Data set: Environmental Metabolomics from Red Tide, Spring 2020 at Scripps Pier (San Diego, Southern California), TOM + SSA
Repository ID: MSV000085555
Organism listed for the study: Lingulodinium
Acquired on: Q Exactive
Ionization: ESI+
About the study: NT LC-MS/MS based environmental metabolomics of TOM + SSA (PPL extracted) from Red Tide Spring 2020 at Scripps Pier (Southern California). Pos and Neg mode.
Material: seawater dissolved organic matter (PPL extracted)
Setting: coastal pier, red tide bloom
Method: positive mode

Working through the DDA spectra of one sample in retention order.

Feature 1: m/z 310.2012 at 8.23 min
122.0603|2
136.0758|8 C8H10NO+
149.0838|3
150.0913|7 C9H12NO+
179.0340|2
232.1693|2
260.1641|3
278.1750|32 C16H24NO3+
292.1906|100 C17H26NO3+
310.2014|30 precursor
Result: Composition C17H28NO4+; not identified further.

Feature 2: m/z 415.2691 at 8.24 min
107.0859|56 C8H11+
133.1013|60 C10H13+
151.1118|83 C10H15O+
161.0961|31 C11H13O+
179.1066|71 C11H15O2+
311.2001|48 C21H27O2+
329.2110|74 C21H29O3+
347.2217|100 C21H31O4+
365.2326|39 C21H33O5+
397.1977|43
Result: Likely formula C22H38O7 ([M+H]+, ion C22H39O7+).

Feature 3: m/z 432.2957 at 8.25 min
107.0858|23 C8H11+
133.1012|26 C10H13+
151.1117|44 C10H15O+
161.0961|15 C11H13O+
179.1066|43 C11H15O2+
311.2002|30
329.2109|55 C21H29O3+
347.2216|100 C21H31O4+
365.2322|72 C21H33O5+
379.2479|19 C22H35O5+
Result: Composition C22H42NO7+; not identified further.

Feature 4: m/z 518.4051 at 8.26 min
81.0704|16 C6H9+
92.0711|100 C3H10NO2+
95.0860|23 C7H11+
107.0859|11 C8H11+
109.1015|17 C8H13+
121.1014|11 C9H13+
123.1170|11 C9H15+
446.3628|40 C28H48NO3+
464.3733|36 C28H50NO4+
482.3839|12 C28H52NO5+
Result: Likely formula C28H55NO7 ([M+H]+, ion C28H56NO7+).

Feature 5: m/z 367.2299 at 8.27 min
79.0549|17 C6H7+
89.0425|50 C4H9S+
91.0548|19 C7H7+
93.0704|20 C7H9+
95.0860|42 C7H11+
105.0703|27 C8H9+
117.0702|18 C9H9+
119.0858|29 C9H11+
145.1012|21 C11H13+
367.2313|100 precursor
Result: Best ion formula, uncertain: C21H35O3S+.

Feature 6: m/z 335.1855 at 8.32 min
81.0705|11 C6H9+
91.0547|11 C7H7+
93.0704|11 C7H9+
105.0702|11 C8H9+
119.0857|11 C9H11+
145.1012|11 C11H13+
247.0964|16 C14H15O4+
285.1482|11 C18H21O3+
303.1588|100 C18H23O4+
335.1846|63 precursor
Result: Composition C19H27O5+; not identified further.

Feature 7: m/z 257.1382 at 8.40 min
109.1015|6 C8H13+
115.0393|5 C5H7O3+
119.0858|6 C9H11+
123.0807|5 C8H11O+
147.0806|6 C10H11O+
147.1169|7 C11H15+
165.0910|53 C10H13O2+
193.0860|100 C11H13O3+
193.1221|8 C12H17O2+
225.1121|52 C12H17O4+
Result: Composition C13H21O5+; not identified further.

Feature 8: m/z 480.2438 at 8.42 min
87.0446|58 C4H7O2+
101.0601|24 C5H9O2+
119.0705|29 C5H11O3+
155.0703|100 C8H11O3+
173.0809|27 C8H13O4+
187.0965|7 C9H15O4+
205.1070|22 C9H17O5+
241.1069|8 C12H17O5+
259.1176|30 C12H19O6+
291.1436|21 C13H23O7+
Result: Likely formula C21H34O11 ([M+NH4]+, ion C21H38NO11+). Likely class: Carboxylic acids and derivatives.
Chance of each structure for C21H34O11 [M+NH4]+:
COC(=O)CC(C)OC(=O)CC(C)OC(=O)CC(C)OC(=O)CC(C)OC(=O)CC(C)O (in silico), p=0.18
not listed, p=0.82
